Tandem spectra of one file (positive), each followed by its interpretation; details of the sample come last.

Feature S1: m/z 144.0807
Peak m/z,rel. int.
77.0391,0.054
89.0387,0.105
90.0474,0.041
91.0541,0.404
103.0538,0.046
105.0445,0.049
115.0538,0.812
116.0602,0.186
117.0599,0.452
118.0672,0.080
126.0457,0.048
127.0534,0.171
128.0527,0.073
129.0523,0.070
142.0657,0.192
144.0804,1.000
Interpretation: Assigned ions: 127.0534 C10H7+, 115.0538 C9H7+, 91.0541 C7H7+, 89.0387 C7H5+. Composition C10H10N+; not identified further. Class: Indoles and derivatives. Elutes at 131 s.

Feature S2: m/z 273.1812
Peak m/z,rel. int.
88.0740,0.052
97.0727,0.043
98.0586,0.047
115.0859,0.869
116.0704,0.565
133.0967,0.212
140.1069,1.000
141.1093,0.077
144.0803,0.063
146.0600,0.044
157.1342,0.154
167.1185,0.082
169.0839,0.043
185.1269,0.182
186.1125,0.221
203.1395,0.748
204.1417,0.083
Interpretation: Main product ions: 203.1395 C9H19N2O3+, 140.1069 C8H14NO+, 115.0859 C5H11N2O+. Likely formula C13H24N2O4 ([M+H]+, ion C13H25N2O4+). Class: Carboxylic acids and derivatives. Elutes at 203 s.
Chance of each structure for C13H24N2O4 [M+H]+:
  2,5-bis(butanoylamino)pentanoic acid, CCCC(=O)NCCCC(NC(=O)CCC)C(=O)O (31%)
  something else (69%)

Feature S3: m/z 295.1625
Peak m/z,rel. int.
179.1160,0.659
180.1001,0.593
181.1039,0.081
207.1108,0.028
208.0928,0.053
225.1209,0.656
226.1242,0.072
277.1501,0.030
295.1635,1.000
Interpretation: Likely formula C13H24N2O4 ([M+Na]+, ion C13H24N2NaO4+). Class: Carboxylic acids and derivatives. Elutes at 204 s.

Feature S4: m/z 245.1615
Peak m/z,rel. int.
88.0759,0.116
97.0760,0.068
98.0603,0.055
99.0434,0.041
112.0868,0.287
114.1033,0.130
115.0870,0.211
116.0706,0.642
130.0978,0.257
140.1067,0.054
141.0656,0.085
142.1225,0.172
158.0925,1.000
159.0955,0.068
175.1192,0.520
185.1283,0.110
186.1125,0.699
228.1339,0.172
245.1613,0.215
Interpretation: Level 2: C4:0 N-Acyl Arginine | C10H20N4O3 | [M+H]+ | CCCC(=O)NC(CCCN=C(N)N)C(=O)O. Elutes at 45 s.

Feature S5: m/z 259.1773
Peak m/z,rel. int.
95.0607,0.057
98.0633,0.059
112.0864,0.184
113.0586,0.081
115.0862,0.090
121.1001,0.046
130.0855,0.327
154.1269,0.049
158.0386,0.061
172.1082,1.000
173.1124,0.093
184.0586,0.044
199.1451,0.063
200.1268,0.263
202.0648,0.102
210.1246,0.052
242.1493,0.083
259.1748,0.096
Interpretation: Likely formula C11H22N4O3 ([M+H]+, ion C11H23N4O3+). Class: Carboxylic acids and derivatives. Elutes at 91 s.
Chance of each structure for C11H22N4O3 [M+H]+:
  CCCC(=O)NC(CCCN=C(N)N)C(=O)OC (39%)
  something else (61%)

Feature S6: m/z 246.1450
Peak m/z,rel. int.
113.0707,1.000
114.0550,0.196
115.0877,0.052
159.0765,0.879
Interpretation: Likely formula C10H19N3O4 ([M+H]+, ion C10H20N3O4+). Class: Carboxylic acids and derivatives. Elutes at 73 s.

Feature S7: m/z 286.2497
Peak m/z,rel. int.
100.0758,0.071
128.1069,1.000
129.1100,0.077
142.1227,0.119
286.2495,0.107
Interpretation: Assigned ions: 142.1227 C8H16NO+, 128.1069 C7H14NO+, 100.0758 C5H10NO+. Likely formula C15H31N3O2 ([M+H]+, ion C15H32N3O2+). Elutes at 174 s.
Chance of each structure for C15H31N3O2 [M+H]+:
  CCCC(=O)NCCCCNCCCNC(=O)CCC (in silico) (9%)
  CC(C)C(=O)NCCCCNCCCNC(=O)C(C)C (in silico) (6%)
  something else (85%)

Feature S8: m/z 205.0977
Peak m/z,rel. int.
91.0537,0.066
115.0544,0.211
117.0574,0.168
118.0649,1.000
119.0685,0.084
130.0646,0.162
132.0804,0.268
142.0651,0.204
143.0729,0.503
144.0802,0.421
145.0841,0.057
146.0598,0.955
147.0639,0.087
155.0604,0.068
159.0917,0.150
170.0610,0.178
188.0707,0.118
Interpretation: [M+H]+ of Tryptophan (C11H12N2O2); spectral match. NC(Cc1c[nH]c2ccccc12)C(=O)O. Class: Organoheterocyclic compounds > Indoles and derivatives. Elutes at 102 s.

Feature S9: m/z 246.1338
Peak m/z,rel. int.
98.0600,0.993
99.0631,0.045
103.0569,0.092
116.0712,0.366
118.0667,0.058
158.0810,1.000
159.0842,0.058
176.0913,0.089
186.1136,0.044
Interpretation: Likely formula C11H19NO5 ([M+H]+, ion C11H20NO5+). Class: Carboxylic acids and derivatives. Elutes at 200 s.

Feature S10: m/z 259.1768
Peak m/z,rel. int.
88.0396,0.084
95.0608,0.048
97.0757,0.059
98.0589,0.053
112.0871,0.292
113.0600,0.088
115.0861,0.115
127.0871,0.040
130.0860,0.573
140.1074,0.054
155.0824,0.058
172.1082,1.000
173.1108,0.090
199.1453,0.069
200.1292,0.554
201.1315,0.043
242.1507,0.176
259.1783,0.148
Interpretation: Likely formula C11H22N4O3 ([M+H]+, ion C11H23N4O3+). Class: Carboxylic acids and derivatives. Elutes at 99 s.
Chance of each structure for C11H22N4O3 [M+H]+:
  CCCC(=O)NC(CCCN=C(N)N)C(=O)OC (39%)
  something else (61%)

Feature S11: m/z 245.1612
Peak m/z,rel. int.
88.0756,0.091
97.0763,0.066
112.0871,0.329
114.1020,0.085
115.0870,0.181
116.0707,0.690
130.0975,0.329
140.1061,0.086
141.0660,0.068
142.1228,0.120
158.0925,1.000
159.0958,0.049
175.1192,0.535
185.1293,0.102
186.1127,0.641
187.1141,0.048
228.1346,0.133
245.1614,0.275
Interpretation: Assigned ions: 186.1127 C9H16NO3+, 175.1192 C6H15N4O2+, 158.0925 C6H12N3O2+, 116.0707 C5H10NO2+. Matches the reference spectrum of C4:0 N-Acyl Arginine. Formula C10H20N4O3, ion [M+H]+, structure CCCC(=O)NC(CCCN=C(N)N)C(=O)O. Elutes at 46 s.

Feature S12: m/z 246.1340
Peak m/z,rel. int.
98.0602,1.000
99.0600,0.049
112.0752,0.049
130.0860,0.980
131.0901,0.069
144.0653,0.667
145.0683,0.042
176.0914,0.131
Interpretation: Peaks explained: 130.0860 C6H12NO2+, 98.0602 C5H8NO+. Likely formula C11H19NO5 ([M+H]+, ion C11H20NO5+). Class: Carboxylic acids and derivatives. Elutes at 216 s.

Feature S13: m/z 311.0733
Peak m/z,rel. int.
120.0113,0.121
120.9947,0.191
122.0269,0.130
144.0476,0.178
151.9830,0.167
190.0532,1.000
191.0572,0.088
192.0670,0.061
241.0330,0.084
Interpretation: Likely formula C10H18N2O5S2 ([M+H]+, ion C10H19N2O5S2+). Class: Carboxylic acids and derivatives. Elutes at 50 s.
Chance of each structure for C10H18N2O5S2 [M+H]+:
  CCCC(=O)NC(CSSCC(N)C(=O)O)C(=O)O (40%)
  CC(C)C(=O)NC(CSSCC(N)C(=O)O)C(=O)O (12%)
  CCCC(=O)OC(=O)C(N)CSSCC(N)C(=O)O (4%)
  something else (44%)

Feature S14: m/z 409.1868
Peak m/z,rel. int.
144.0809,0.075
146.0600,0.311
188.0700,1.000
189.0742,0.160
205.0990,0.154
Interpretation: Composition C22H25N4O4+; not identified further. Class: Indoles and derivatives. Elutes at 106 s.
Chance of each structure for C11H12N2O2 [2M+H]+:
  Tryptophan, NC(Cc1c[nH]c2ccccc12)C(=O)O (30%)
  something else (70%)

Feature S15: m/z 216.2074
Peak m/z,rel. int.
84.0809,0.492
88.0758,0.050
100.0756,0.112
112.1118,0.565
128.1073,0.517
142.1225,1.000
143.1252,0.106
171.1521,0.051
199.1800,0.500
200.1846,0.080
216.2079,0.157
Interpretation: Likely formula C11H25N3O ([M+H]+, ion C11H26N3O+). Class: Carboximidic acids and derivatives. Elutes at 27 s.
Chance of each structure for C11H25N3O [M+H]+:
  CC(C)C(=O)NCCCCNCCCN (in silico) (8%)
  CCCC(=O)NCCCCNCCCN (in silico) (4%)
  something else (88%)

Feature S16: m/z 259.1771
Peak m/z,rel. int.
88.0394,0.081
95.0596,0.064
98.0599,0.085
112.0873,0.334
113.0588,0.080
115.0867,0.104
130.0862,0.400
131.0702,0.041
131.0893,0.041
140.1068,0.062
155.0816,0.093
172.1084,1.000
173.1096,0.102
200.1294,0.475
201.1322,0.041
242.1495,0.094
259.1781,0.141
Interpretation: Fragment formulas: 172.1084 C7H14N3O2+, 130.0862 C6H12NO2+, 115.0867 C5H11N2O+, 112.0873 C5H10N3+. Likely formula C11H22N4O3 ([M+H]+, ion C11H23N4O3+). Class: Carboxylic acids and derivatives. Elutes at 92 s.
Chance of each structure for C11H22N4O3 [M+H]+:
  CCCC(=O)NC(CCCN=C(N)N)C(=O)OC (39%)
  something else (61%)

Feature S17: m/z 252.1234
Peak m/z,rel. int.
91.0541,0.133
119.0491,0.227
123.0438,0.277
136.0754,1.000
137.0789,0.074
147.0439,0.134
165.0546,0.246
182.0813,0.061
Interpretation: Peaks explained: 165.0546 C9H9O3+, 136.0754 C8H10NO+, 123.0438 C7H7O2+. Tyr-C4:0, C13H17NO4, [M+H]+, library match (level 2). SMILES CCCC(=O)NC(Cc1ccc(O)cc1)C(=O)O. Elutes at 208 s.

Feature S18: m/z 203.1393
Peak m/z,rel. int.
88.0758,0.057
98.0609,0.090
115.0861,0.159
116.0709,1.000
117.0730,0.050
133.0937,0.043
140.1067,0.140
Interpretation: Likely formula C9H18N2O3 ([M+H]+, ion C9H19N2O3+). Class: Carboxylic acids and derivatives. Elutes at 40 s.

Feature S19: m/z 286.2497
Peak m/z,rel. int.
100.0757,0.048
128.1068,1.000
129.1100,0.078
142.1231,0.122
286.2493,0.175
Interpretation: Likely formula C15H31N3O2 ([M+H]+, ion C15H32N3O2+). Elutes at 171 s.
Chance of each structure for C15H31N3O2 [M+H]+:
  CCCC(=O)NCCCCNCCCNC(=O)CCC (in silico) (9%)
  CC(C)C(=O)NCCCCNCCCNC(=O)C(C)C (in silico) (6%)
  something else (85%)

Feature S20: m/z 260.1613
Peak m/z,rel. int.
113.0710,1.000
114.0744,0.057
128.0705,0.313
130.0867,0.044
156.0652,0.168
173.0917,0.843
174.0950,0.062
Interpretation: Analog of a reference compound (CCCC(=O)NC(CCCNC(N)=O)C(=O)O); mass difference +14.0157, +CH2. That gives C11H21N3O4 ([M+H]+). Likely change: one more CH2 (methylated form or homolog). Elutes at 159 s.

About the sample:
Acquired on: maXis
Run type: standard
Material: synthetic N-acyl amide mixture from C4:0 fatty acid
Method: LC-MS/MS positive mode, maXis Q-ToF
Data set: Synthetic mixtures of acyl amides
MassIVE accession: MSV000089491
